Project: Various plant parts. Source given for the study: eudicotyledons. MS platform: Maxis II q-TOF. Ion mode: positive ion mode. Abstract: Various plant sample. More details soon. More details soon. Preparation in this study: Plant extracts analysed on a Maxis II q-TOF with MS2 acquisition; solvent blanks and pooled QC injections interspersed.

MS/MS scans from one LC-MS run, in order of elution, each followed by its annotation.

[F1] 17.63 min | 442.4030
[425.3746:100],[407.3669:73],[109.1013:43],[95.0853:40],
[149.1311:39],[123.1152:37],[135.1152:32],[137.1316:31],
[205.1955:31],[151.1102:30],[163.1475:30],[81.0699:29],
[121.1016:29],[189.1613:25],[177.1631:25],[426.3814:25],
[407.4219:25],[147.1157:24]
Ion C30H52NO+, likely [M+NH4]+ of C30H48O; structure open. (p = 0.96)

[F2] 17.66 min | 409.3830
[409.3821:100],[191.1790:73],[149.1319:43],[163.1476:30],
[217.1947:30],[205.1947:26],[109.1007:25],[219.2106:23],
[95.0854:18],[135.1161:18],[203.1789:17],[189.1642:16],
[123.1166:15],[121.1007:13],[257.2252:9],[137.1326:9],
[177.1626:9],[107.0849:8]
Fragment formulas: 191.1790 C14H23+, 163.1476 C12H19+. The ion is C30H49+. (p = 1.00)

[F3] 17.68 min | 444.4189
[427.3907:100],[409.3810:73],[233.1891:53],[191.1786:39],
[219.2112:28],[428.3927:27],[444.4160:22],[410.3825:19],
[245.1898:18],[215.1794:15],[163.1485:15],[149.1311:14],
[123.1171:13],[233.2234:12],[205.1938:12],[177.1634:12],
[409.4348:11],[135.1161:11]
Fragment formulas: 427.3907 C30H51O+, 409.3810 C30H49+, 233.1891 C16H25O+, 191.1786 C14H23+. Ion C30H54NO+, likely [M+NH4]+ of C30H50O; structure open. (p = 0.71).
Chance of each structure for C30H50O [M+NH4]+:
  beta-amyrin, CC1(C)CCC2(C)CCC3(C)C(=CCC4C5(C)CCC(O)C(C)(C)C5CCC43C)C2C1, p=0.21
  CC(C)C1=C2CCC3(C)C(CCC4C5(C)CCC(O)C(C)(C)C5CCC43C)C2(C)CC1, p=0.04
  other, p=0.75

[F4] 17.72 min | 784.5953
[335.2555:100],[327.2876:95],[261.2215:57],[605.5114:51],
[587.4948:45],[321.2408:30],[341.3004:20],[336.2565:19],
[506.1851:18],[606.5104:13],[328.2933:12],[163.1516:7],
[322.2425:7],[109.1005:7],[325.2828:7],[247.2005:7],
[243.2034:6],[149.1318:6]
[M+NH4]+ of MGDG 17:0_18:3, C44H78O10 (rule-based lipid annotation). Double-bond positions are not determined.

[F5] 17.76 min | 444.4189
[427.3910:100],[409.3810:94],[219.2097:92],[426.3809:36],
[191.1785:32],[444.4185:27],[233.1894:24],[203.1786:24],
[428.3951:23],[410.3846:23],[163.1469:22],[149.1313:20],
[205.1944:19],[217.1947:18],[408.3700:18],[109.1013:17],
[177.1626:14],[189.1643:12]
Peaks explained: 427.3910 C30H51O+, 409.3810 C30H49+, 219.2097 C16H27+. Ion C30H54NO+, likely [M+NH4]+ of C30H50O; structure open. (p = 0.73).
Chance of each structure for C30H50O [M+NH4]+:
  beta-amyrin, CC1(C)CCC2(C)CCC3(C)C(=CCC4C5(C)CCC(O)C(C)(C)C5CCC43C)C2C1, p=0.22
  CC(C)C1=C2CCC3(C)C(CCC4C5(C)CCC(O)C(C)(C)C5CCC43C)C2(C)CC1, p=0.04
  other, p=0.74

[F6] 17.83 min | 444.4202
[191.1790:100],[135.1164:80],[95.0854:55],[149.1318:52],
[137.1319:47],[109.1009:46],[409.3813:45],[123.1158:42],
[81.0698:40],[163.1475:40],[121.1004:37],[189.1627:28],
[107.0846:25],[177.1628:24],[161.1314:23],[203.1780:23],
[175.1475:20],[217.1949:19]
Fragments: 191.1790 C14H23+, 95.0854 C7H11+. The ion is C30H54NO+. Likely class: Prenol lipids. (p = 1.00)

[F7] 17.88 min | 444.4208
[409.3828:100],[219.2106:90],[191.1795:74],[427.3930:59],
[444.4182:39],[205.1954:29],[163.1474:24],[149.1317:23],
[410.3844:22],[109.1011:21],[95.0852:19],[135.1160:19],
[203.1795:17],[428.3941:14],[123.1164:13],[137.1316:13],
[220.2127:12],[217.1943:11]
The ion is C30H54NO+. (p = 1.00)

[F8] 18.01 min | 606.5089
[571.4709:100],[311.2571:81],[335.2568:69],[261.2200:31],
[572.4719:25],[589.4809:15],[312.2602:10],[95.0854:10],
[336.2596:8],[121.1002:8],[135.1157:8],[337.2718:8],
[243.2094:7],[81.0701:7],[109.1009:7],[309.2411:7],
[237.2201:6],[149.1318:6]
Main product ions: 571.4709 C37H63O4+, 335.2568 C21H35O3+, 311.2571 C19H35O3+. diacylglycerol; DG 16:1_18:3; C37H64O5; [M+NH4]+. Chain lengths come from the fragments; sn-positions and double-bond positions are open.

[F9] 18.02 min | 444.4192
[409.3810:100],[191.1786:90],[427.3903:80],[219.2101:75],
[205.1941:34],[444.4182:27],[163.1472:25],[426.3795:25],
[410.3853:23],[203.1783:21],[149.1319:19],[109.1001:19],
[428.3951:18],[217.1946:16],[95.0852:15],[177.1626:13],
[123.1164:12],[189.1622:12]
Ion C30H54NO+, likely [M+NH4]+ of C30H50O; structure open. (p = 0.75).
Chance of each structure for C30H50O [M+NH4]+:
  beta-amyrin, CC1(C)CCC2(C)CCC3(C)C(=CCC4C5(C)CCC(O)C(C)(C)C5CCC43C)C2C1, p=0.22
  CC(C)C1=C2CCC3(C)C(CCC4C5(C)CCC(O)C(C)(C)C5CCC43C)C2(C)CC1, p=0.04
  other, p=0.74

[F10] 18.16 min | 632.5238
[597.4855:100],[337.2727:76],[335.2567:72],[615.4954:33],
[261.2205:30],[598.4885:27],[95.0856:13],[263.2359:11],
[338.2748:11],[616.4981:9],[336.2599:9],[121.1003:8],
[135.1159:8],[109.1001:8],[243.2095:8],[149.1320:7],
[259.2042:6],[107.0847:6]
Main product ions: 615.4954 C39H67O5+, 597.4855 C39H65O4+, 337.2727 C21H37O3+, 335.2567 C21H35O3+. Fragments are those of a diacylglycerol. Mass fits DG 18:2_18:3, C39H66O5, as [M+NH4]+. Double-bond positions are not determined.

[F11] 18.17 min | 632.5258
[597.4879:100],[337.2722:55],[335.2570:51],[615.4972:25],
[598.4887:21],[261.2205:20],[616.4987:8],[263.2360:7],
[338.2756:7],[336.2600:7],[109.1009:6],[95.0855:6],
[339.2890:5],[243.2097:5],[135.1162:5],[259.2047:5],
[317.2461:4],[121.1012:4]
Peaks explained: 615.4972 C39H67O5+, 597.4879 C39H65O4+, 337.2722 C21H37O3+, 335.2570 C21H35O3+. [M+NH4]+ of DG 18:2_18:3, C39H66O5 (rule-based lipid annotation). Double-bond positions are not determined.

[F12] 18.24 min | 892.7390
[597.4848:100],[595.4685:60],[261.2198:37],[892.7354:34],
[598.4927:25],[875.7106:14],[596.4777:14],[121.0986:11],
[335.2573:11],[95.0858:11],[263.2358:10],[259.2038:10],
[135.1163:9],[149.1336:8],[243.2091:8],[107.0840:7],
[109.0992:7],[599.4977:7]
Lipid: TG 54:8 (C57H94O6, [M+NH4]+).

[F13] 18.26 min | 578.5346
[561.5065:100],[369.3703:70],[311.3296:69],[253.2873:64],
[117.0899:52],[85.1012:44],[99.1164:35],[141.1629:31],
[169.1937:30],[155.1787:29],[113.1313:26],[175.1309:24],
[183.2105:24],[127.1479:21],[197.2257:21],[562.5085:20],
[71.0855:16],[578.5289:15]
Fragments: 561.5065 C33H69O6+, 311.3296 C21H43O+. Ion C33H72NO6+, likely [M+NH4]+ of C33H68O6; structure open. Likely class: Organooxygen compounds. (p = 0.92).
Chance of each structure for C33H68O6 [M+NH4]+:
  CCCCCCCCCCCCCCCCCCOCC(C)OCC(C)OCC(C)OCC(C)OCC(C)O, p=0.10
  other, p=0.90

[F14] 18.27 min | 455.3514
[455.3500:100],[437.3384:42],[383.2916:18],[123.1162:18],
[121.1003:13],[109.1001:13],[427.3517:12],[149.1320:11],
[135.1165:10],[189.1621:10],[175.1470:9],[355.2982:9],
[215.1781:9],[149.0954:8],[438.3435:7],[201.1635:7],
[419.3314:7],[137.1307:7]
Fragments: 437.3384 C30H45O2+, 383.2916 C26H39O2+. The ion is C30H47O3+. (p = 1.00)

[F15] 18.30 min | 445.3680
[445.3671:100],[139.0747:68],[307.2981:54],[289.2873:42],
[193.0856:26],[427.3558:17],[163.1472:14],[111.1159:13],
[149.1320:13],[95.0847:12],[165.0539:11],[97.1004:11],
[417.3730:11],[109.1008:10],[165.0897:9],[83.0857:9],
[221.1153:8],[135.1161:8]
The ion is C29H49O3+. (p = 0.91)

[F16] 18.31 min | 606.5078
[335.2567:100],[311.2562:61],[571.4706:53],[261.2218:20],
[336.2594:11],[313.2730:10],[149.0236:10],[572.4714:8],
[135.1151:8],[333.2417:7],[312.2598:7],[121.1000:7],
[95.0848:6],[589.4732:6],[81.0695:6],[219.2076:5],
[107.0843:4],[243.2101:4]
Assigned ions: 571.4706 C37H63O4+, 335.2567 C21H35O3+, 311.2562 C19H35O3+. [M+NH4]+ of DG 16:1_18:3, C37H64O5 (rule-based lipid annotation). Double-bond positions are not determined.

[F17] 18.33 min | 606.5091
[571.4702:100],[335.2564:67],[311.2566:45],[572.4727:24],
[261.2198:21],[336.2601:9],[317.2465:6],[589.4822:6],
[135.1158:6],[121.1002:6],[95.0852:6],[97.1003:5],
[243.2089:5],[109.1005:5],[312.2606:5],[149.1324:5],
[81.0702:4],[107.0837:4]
[M+NH4]+ of DG 16:1_18:3, C37H64O5 (rule-based lipid annotation). Chain lengths come from the fragments; sn-positions and double-bond positions are open.

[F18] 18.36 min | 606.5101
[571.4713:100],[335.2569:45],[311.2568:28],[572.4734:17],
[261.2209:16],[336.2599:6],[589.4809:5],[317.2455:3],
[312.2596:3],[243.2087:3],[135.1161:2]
DG 16:1_18:3, C37H64O5, [M+NH4]+; diacylglycerol by its class-specific fragments. Double-bond positions are not determined.

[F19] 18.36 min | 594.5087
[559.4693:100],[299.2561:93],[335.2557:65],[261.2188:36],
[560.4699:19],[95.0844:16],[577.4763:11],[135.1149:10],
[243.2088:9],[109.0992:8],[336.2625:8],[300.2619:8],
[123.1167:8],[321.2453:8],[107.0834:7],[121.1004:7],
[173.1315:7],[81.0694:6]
Peaks explained: 559.4693 C36H63O4+, 335.2557 C21H35O3+, 299.2561 C18H35O3+. DG 15:0_18:3, C36H64O5, [M+NH4]+; diacylglycerol by its class-specific fragments.

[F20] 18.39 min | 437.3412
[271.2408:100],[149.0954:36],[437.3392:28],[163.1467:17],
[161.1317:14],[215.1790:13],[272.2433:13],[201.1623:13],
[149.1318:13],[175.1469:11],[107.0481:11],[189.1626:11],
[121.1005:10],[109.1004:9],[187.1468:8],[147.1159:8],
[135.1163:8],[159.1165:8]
The ion is C30H45O2+. Likely class: Prenol lipids. (p = 0.97)

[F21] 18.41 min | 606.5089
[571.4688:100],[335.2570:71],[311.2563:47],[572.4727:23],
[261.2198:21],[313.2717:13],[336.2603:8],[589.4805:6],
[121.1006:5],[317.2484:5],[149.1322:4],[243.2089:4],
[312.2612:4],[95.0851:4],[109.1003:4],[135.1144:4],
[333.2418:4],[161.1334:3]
Main product ions: 589.4805 C37H65O5+, 571.4688 C37H63O4+, 335.2570 C21H35O3+, 313.2717 C19H37O3+, 311.2563 C19H35O3+, 261.2198 C18H29O+. [M+NH4]+ of DG 16:1_18:3, C37H64O5 (rule-based lipid annotation). Double-bond positions are not determined.

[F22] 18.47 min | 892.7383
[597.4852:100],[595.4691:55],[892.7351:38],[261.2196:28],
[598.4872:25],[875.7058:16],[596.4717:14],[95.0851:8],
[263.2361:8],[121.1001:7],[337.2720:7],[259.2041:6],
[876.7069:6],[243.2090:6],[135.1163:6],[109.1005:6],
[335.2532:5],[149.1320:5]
triacylglycerol; TG 54:8; C57H94O6; [M+NH4]+. Sum composition; the individual chains are not resolved.

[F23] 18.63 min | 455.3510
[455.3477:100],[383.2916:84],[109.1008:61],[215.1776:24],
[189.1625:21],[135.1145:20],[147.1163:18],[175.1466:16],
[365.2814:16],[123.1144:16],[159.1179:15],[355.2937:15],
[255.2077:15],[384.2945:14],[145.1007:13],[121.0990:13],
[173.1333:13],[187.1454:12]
Fragments: 383.2916 C26H39O2+, 215.1776 C16H23+, 189.1625 C14H21+, 109.1008 C8H13+. The ion is C30H47O3+. Likely class: Prenol lipids. (p = 1.00)

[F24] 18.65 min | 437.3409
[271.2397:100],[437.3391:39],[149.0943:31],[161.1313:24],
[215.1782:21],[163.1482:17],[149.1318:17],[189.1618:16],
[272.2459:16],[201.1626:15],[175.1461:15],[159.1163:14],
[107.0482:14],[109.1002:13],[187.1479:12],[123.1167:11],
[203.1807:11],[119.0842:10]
The ion is C30H45O2+. Likely class: Prenol lipids. (p = 0.97)

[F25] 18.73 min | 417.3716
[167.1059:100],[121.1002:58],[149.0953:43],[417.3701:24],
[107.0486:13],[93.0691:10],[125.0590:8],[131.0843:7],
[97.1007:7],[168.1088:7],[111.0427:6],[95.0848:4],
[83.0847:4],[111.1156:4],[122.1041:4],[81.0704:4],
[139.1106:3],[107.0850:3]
Tentative composition C28H49O2+. (p = 0.53)

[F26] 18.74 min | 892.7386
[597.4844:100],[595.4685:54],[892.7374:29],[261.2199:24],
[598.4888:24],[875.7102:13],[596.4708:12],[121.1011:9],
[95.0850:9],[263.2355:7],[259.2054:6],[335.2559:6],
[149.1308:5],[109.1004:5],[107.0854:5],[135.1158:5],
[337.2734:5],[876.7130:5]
Level 3: TG 54:8 | C57H94O6 | [M+NH4]+. Sum composition; the individual chains are not resolved.

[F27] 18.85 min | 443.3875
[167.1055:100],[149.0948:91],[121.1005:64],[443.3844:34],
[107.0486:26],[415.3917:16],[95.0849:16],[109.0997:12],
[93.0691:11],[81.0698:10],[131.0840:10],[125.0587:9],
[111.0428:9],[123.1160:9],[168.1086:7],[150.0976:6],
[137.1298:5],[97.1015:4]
The ion is C30H51O2+. (p = 0.99)

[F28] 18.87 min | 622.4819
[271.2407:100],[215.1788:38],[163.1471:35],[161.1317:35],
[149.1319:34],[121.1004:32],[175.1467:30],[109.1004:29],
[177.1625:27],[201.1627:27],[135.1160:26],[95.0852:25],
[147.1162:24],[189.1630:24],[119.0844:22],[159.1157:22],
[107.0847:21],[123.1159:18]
Peaks explained: 271.2407 C20H31+, 215.1788 C16H23+, 163.1471 C12H19+, 109.1004 C8H13+. Ion C40H64NO4+, likely [M+NH4]+ of C40H60O4; structure open. (p = 0.96)

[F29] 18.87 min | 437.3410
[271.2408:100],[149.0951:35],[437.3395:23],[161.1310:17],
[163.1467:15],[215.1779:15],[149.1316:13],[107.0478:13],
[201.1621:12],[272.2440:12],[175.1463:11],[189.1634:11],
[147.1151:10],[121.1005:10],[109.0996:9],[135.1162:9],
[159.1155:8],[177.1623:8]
The ion is C30H45O2+. Likely class: Prenol lipids. (p = 0.97)
